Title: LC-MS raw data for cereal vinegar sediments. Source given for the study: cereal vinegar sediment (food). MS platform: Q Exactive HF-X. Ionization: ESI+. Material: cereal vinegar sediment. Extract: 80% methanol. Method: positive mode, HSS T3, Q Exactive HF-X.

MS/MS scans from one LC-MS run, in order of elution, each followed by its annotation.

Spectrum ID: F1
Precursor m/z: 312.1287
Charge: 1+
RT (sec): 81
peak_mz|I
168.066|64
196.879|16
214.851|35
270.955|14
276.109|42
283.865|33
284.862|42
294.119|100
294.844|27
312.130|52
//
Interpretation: Likely formula C11H21NO9 ([M+H]+, ion C11H22NO9+). Confidence 0.96.
Peaks: 312.130 = precursor; 294.119 = C11H20NO8+; 276.109 = C11H18NO7+; 168.066 = C8H10NO3+

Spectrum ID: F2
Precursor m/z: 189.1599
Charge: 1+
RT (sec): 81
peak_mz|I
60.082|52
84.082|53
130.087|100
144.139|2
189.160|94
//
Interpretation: Ion formula C9H21N2O2+; adduct and structure open. Class: Carboxylic acids and derivatives. Confidence 1.00.
Peaks: 189.160 = precursor; 130.087 = C6H12NO2+; 84.082 = C5H10N+; 60.082 = C3H10N+

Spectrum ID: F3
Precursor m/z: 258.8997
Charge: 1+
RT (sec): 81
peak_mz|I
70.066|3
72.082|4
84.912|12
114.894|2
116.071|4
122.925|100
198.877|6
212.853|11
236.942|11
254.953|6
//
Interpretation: No annotation.

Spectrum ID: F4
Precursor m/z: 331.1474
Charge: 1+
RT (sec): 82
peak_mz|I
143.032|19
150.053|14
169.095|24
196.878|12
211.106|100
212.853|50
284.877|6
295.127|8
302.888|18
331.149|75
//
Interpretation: Likely formula C12H24N2O7 ([M+Na]+, ion C12H24N2NaO7+). Confidence 1.00.
Peaks: 331.149 = precursor; 211.106 = C8H16N2NaO3+; 169.095 = C6H14N2NaO2+; 150.053 = C6H9NNaO2+; 143.032 = C4H8NaO4+

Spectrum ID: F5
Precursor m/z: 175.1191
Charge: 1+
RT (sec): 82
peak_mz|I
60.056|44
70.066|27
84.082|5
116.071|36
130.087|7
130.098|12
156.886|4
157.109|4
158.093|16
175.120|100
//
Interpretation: Arginine, C6H14N4O2, [M+H]+, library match (level 2). SMILES NC(=N)NCCCC(N)C(=O)O.
Peaks: 175.120 = precursor; 158.093 = C6H12N3O2+; 157.109 = C6H13N4O+; 130.098 = C5H12N3O+; 116.071 = C5H10NO2+ from *CCCC(N)C(=O)O; 70.066 = C4H8N+

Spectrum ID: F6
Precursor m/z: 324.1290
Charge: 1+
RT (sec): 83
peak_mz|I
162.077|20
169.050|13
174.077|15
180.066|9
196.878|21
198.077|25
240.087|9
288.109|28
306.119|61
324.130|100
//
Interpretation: Ion formula C12H22NO9+; adduct and structure open. Confidence 0.99.
Peaks: 324.130 = precursor; 306.119 = C12H20NO8+; 288.109 = C12H18NO7+; 240.087 = C11H14NO5+; 198.077 = C9H12NO4+; 180.066 = C9H10NO3+; 174.077 = C7H12NO4+; 169.050 = C8H9O4+; 162.077 = C6H12NO4+

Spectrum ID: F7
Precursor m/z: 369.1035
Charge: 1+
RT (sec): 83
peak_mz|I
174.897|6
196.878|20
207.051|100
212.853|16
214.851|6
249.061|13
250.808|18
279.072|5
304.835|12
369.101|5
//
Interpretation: Ion formula C12H23KN2NaO7+; adduct and structure open. This ion alone may not settle the call. Confidence 0.94.
Peaks: 279.072 = C9H17KN2NaO4+; 207.051 = C6H13KN2NaO2+

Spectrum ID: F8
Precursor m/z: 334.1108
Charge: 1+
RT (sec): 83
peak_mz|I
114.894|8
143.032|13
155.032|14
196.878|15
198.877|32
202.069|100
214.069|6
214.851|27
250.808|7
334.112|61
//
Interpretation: Likely formula C11H21NO9 ([M+Na]+, ion C11H21NNaO9+). Class: Organooxygen compounds. Confidence 0.98.
Peaks: 334.112 = precursor; 214.069 = C7H13NNaO5+; 202.069 = C6H13NNaO5+; 155.032 = C5H8NaO4+; 143.032 = C4H8NaO4+

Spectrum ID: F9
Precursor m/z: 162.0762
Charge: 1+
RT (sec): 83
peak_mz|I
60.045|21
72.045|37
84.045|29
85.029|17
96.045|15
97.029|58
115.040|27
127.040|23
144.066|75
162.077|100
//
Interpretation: The ion is best explained as C6H12NO4+. Possibly an in-source product of F6.
Peaks: 162.077 = precursor; 144.066 = C6H10NO3+; 127.040 = C6H7O3+; 115.040 = C5H7O3+; 97.029 = C5H5O2+; 96.045 = C5H6NO+; 85.029 = C4H5O2+; 84.045 = C4H6NO+; 72.045 = C3H6NO+; 60.045 = C2H6NO+

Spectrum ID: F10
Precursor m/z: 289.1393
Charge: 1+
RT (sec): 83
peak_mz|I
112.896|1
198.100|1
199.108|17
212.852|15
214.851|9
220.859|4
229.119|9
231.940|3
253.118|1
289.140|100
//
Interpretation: No confident match or formula.

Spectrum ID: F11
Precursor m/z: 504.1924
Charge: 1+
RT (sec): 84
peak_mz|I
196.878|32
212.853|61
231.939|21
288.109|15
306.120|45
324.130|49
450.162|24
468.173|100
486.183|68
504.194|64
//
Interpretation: Likely formula C18H33NO15 ([M+H]+, ion C18H34NO15+). Confidence 0.96.
Peaks: 504.194 = precursor; 486.183 = C18H32NO14+; 468.173 = C18H30NO13+; 450.162 = C18H28NO12+; 324.130 = C12H22NO9+; 306.120 = C12H20NO8+

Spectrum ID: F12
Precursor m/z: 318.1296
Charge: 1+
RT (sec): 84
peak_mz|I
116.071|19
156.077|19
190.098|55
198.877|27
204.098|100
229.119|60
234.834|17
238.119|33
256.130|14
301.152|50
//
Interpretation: Likely formula C12H19N3O7 ([M+H]+, ion C12H20N3O7+). Confidence 0.82.
Peaks: 256.130 = C11H18N3O4+; 238.119 = C11H16N3O3+; 229.119 = C10H17N2O4+; 204.098 = C7H14N3O4+; 190.098 = C10H12N3O+; 156.077 = C6H10N3O2+; 116.071 = C5H10NO2+

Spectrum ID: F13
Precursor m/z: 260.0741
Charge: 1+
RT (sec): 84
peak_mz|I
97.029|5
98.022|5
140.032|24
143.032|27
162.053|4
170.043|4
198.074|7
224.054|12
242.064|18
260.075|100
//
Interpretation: Likely formula C8H15NO7 ([M+Na]+, ion C8H15NNaO7+). Confidence 1.00.
Peaks: 260.075 = precursor; 242.064 = C8H13NNaO6+; 198.074 = C7H13NNaO4+; 170.043 = C5H9NNaO4+; 143.032 = C4H8NaO4+; 140.032 = C4H7NNaO3+; 98.022 = C2H5NNaO2+; 97.029 = C5H5O2+

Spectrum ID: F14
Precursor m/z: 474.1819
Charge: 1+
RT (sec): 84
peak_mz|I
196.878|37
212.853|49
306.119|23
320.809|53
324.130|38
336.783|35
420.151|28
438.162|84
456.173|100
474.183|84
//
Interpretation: Likely formula C17H31NO14 ([M+H]+, ion C17H32NO14+). Confidence 0.93.
Peaks: 474.183 = precursor; 456.173 = C17H30NO13+; 438.162 = C17H28NO12+; 420.151 = C17H26NO11+; 324.130 = C12H22NO9+; 306.119 = C12H20NO8+

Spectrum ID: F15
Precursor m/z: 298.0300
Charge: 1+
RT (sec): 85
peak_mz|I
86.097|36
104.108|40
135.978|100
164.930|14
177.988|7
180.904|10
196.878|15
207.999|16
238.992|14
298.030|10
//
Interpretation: Ion formula C8H14KNNaO7+; adduct and structure open. This ion alone may not settle the call. Confidence 0.94.
Peaks: 298.030 = precursor; 207.999 = C5H8KNNaO4+; 177.988 = C4H6KNNaO3+; 104.108 = C5H14NO+; 86.097 = C5H12N+

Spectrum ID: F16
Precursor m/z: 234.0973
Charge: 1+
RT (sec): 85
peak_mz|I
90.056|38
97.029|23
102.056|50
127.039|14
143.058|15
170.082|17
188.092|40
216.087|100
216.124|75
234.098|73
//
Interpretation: Ion formula C9H16NO6+; adduct and structure open. Confidence 1.00.
Peaks: 234.098 = precursor; 216.087 = C9H14NO5+; 188.092 = C8H14NO4+; 170.082 = C8H12NO3+; 127.039 = C6H7O3+; 102.056 = C4H8NO2+; 97.029 = C5H5O2+; 90.056 = C3H8NO2+

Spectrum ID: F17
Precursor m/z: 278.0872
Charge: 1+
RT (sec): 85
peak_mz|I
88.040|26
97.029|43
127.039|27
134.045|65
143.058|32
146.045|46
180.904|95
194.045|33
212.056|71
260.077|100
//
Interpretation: Ion formula C10H16NO8+; adduct and structure open. Confidence 0.98.
Possible structures for C10H17NO9 [M+H-H2O]+ (probability): O=C(O)CC(NCC(=O)C(O)C(O)C(O)CO)C(=O)O 0.45; O=C(O)CC(NCC1(O)OC(CO)C(O)C1O)C(=O)O 0.10; O=CC(NC(CC(=O)O)C(=O)O)C(O)C(O)C(O)CO 0.08; not listed 0.37
Peaks: 260.077 = C10H14NO7+; 212.056 = C9H10NO5+; 194.045 = C9H8NO4+; 146.045 = C5H8NO4+; 134.045 = C4H8NO4+; 127.039 = C6H7O3+; 97.029 = C5H5O2+; 88.040 = C3H6NO2+

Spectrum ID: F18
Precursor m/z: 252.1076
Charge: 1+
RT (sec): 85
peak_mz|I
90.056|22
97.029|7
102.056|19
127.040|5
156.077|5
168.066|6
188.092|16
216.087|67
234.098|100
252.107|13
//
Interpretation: Likely formula C9H17NO7 ([M+H]+, ion C9H18NO7+). Confidence 0.99.
Possible structures for C9H17NO7 [M+H]+ (probability): N-(1-Deoxy-1-fructosyl)alanine, CC(NCC1(O)OC(CO)C(O)C1O)C(=O)O 0.21; N-(1-deoxy-fructopyranos-1-yl)-alanine betaine, CC(NCC1(O)OCC(O)C(O)C1O)C(=O)O 0.16; CC(NC(C=O)C(O)C(O)C(O)CO)C(=O)O 0.14; CC(NCC(=O)C(O)C(O)C(O)CO)C(=O)O 0.04; not listed 0.45
Peaks: 252.107 = precursor; 234.098 = C9H16NO6+; 216.087 = C9H14NO5+; 188.092 = C8H14NO4+; 168.066 = C8H10NO3+; 127.040 = C6H7O3+; 102.056 = C4H8NO2+; 97.029 = C5H5O2+; 90.056 = C3H8NO2+

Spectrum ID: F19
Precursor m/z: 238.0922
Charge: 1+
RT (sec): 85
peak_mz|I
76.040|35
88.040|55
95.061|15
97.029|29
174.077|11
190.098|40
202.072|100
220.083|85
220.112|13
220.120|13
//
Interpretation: Likely formula C8H15NO7 ([M+H]+, ion C8H16NO7+). Class: Carboxylic acids and derivatives. Confidence 0.95.
Peaks: 220.083 = C8H14NO6+; 202.072 = C8H12NO5+; 174.077 = C7H12NO4+; 97.029 = C5H5O2+; 88.040 = C3H6NO2+; 76.040 = C2H6NO2+

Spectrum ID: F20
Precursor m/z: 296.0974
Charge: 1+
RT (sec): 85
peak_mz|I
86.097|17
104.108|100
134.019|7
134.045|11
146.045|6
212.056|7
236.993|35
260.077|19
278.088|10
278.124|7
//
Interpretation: Likely formula C10H17NO9 ([M+H]+, ion C10H18NO9+). Confidence 0.99.
Peaks: 278.088 = C10H16NO8+; 260.077 = C10H14NO7+; 212.056 = C9H10NO5+; 146.045 = C5H8NO4+; 134.045 = C4H8NO4+; 104.108 = C5H14NO+; 86.097 = C5H12N+

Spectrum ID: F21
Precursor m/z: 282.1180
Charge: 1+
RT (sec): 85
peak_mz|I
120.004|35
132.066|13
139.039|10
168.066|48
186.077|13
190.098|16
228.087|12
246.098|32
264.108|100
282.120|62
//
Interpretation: Likely formula C10H19NO8 ([M+H]+, ion C10H20NO8+). Confidence 1.00.
Peaks: 282.120 = precursor; 264.108 = C10H18NO7+; 246.098 = C10H16NO6+; 228.087 = C10H14NO5+; 186.077 = C8H12NO4+; 168.066 = C8H10NO3+; 139.039 = C7H7O3+; 132.066 = C5H10NO3+

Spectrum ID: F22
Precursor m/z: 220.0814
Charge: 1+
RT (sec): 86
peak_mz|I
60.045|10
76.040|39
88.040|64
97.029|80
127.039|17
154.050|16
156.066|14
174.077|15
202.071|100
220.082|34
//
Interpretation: Ion formula C8H14NO6+; adduct and structure open. Confidence 1.00.
Peaks: 220.082 = precursor; 202.071 = C8H12NO5+; 174.077 = C7H12NO4+; 156.066 = C7H10NO3+; 154.050 = C7H8NO3+; 127.039 = C6H7O3+; 97.029 = C5H5O2+; 88.040 = C3H6NO2+; 76.040 = C2H6NO2+; 60.045 = C2H6NO+

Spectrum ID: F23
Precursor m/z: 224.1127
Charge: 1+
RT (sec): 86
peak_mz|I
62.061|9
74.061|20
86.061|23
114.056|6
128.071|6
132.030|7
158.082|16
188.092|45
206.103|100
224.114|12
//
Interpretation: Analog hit: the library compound | CC(NC(C=O)C(O)C(O)C(O)CO)C(O)O | [M+H]+ | delta -30.0106 | -CH2O. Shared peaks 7, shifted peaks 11. Ion C8H18NO6+, neutral C8H17NO6. The scaffold is a hypothesis.
Peaks: 224.114 = precursor; 206.103 = C8H16NO5+; 188.092 = C8H14NO4+; 158.082 = C7H12NO3+; 128.071 = C6H10NO2+; 86.061 = C4H8NO+; 74.061 = C3H8NO+; 62.061 = C2H8NO+

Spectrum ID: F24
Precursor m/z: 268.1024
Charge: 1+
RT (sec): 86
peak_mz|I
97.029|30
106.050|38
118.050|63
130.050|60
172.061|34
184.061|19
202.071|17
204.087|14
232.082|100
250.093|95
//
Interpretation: Likely formula C9H17NO8 ([M+H]+, ion C9H18NO8+). Confidence 1.00.
Possible structures for C9H17NO8 [M+H]+ (probability): N-(1-Deoxy-1-fructosyl)serine, O=C(O)C(CO)NCC1(O)OC(CO)C(O)C1O 0.11; not listed 0.89
Peaks: 250.093 = C9H16NO7+; 232.082 = C9H14NO6+; 204.087 = C8H14NO5+; 202.071 = C8H12NO5+; 184.061 = C8H10NO4+; 172.061 = C7H10NO4+; 130.050 = C5H8NO3+; 118.050 = C4H8NO3+; 106.050 = C3H8NO3+; 97.029 = C5H5O2+

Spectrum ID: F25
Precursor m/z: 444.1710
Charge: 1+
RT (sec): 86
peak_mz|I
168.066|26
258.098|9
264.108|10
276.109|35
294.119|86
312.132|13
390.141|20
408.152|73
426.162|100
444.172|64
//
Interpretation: Likely formula C16H29NO13 ([M+H]+, ion C16H30NO13+). Class: Organooxygen compounds. Confidence 0.97.
Peaks: 444.172 = precursor; 426.162 = C16H28NO12+; 408.152 = C16H26NO11+; 390.141 = C16H24NO10+; 294.119 = C11H20NO8+; 276.109 = C11H18NO7+; 264.108 = C10H18NO7+; 168.066 = C8H10NO3+

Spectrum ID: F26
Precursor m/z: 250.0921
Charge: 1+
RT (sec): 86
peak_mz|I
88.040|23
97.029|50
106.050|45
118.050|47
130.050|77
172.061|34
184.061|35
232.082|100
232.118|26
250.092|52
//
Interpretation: Ion formula C9H16NO7+; adduct and structure open. Confidence 1.00.
Possible structures for C9H17NO8 [M+H-H2O]+ (probability): N-(1-Deoxy-1-fructosyl)serine, O=C(O)C(CO)NCC1(O)OC(CO)C(O)C1O 0.06; O=C(O)C(CO)NCC(=O)C(O)C(O)C(O)CO 0.05; O=C(O)C(CO)NCC1(O)OCC(O)C(O)C1O 0.05; O=CC(NC(CO)C(=O)O)C(O)C(O)C(O)CO (in silico) 0.03; not listed 0.81
Peaks: 250.092 = precursor; 232.082 = C9H14NO6+; 184.061 = C8H10NO4+; 172.061 = C7H10NO4+; 130.050 = C5H8NO3+; 118.050 = C4H8NO3+; 106.050 = C3H8NO3+; 97.029 = C5H5O2+; 88.040 = C3H6NO2+

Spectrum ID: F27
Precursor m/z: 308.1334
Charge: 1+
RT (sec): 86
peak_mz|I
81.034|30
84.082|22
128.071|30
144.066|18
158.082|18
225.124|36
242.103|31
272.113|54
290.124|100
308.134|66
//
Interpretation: Ion formula C12H22NO8+; adduct and structure open. Confidence 1.00.
Peaks: 308.134 = precursor; 290.124 = C12H20NO7+; 272.113 = C12H18NO6+; 242.103 = C11H16NO5+; 158.082 = C7H12NO3+; 144.066 = C6H10NO3+; 128.071 = C6H10NO2+; 84.082 = C5H10N+; 81.034 = C5H5O+

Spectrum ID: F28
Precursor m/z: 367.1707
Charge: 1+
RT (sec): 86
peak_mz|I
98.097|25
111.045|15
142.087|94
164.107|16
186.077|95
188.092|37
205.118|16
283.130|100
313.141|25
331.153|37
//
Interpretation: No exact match. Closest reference: fructosyl-lysine, NC(CCCCNCC(=O)C(O)C(O)C(O)CO)C(=O)O ([M+H]+ 309.1656), shifted by +58.0055 (+C2H2O2). (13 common, 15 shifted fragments) Likely C14H26N2O9, observed as [M+H]+. The link is tentative.
Peaks: 313.141 = C14H21N2O6+; 283.130 = C13H19N2O5+; 205.118 = C8H17N2O4+; 188.092 = C8H14NO4+; 186.077 = C8H12NO4+; 164.107 = C10H14NO+; 142.087 = C7H12NO2+; 111.045 = C6H7O2+; 98.097 = C6H12N+

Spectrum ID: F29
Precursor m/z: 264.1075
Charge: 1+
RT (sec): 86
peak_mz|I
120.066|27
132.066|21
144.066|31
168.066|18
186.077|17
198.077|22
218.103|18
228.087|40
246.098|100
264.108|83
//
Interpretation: Ion formula C10H18NO7+; adduct and structure open. Confidence 1.00.
Peaks: 264.108 = precursor; 246.098 = C10H16NO6+; 228.087 = C10H14NO5+; 218.103 = C9H16NO5+; 198.077 = C9H12NO4+; 186.077 = C8H12NO4+; 168.066 = C8H10NO3+; 144.066 = C6H10NO3+; 132.066 = C5H10NO3+; 120.066 = C4H10NO3+

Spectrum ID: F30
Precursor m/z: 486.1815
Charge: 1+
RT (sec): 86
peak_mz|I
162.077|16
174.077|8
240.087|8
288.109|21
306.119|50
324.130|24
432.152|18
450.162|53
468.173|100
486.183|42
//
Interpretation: Ion formula C18H32NO14+; adduct and structure open. Confidence 0.99.
Peaks: 486.183 = precursor; 468.173 = C18H30NO13+; 450.162 = C18H28NO12+; 432.152 = C18H26NO11+; 324.130 = C12H22NO9+; 306.119 = C12H20NO8+; 288.109 = C12H18NO7+; 240.087 = C11H14NO5+; 174.077 = C7H12NO4+; 162.077 = C6H12NO4+
